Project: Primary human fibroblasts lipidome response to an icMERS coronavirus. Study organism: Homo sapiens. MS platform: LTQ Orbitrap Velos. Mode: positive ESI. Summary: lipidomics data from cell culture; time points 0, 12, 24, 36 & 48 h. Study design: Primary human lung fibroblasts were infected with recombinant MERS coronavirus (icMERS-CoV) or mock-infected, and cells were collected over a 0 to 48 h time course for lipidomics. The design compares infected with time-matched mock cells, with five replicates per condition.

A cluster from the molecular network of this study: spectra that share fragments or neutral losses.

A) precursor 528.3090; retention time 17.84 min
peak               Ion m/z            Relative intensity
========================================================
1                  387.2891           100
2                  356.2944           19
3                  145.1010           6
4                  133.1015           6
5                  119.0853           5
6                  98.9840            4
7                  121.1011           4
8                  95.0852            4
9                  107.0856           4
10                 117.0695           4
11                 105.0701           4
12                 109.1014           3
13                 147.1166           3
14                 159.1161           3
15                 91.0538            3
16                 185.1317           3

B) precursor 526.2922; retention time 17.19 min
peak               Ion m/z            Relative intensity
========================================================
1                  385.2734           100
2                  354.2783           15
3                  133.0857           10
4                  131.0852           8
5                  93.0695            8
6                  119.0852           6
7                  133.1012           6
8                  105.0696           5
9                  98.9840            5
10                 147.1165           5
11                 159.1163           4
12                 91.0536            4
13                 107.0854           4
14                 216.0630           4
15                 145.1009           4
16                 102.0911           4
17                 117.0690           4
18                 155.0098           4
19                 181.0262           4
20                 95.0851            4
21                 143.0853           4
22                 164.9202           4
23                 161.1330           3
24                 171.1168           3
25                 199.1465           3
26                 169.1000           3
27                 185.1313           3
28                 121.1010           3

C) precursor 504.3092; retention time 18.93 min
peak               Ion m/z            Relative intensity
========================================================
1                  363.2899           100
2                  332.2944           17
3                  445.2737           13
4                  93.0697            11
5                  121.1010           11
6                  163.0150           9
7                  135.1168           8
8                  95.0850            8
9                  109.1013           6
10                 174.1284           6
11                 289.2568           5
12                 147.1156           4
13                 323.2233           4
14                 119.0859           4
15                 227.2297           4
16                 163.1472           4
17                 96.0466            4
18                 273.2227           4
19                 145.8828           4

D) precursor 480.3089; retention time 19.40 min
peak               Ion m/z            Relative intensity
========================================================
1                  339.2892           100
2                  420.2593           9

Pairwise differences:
A = B +H2 (2.0167)
A = D +C4 (48.0000)
C = D +C2 (24.0003)

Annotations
A: Lipid: LPE 22:5 (C27H46NO7P, [M+H]+).
B: Fragments are those of a lysophosphatidylethanolamine. Mass fits LPE 22:6, C27H44NO7P, as [M+H]+. Double-bond position and branching are not determined.
D: Level 3: LPE 18:1 | C23H46NO7P | [M+H]+.
C: Fragments are those of a lysophosphatidylethanolamine. Mass fits LPE 20:3, C25H46NO7P, as [M+H]+.
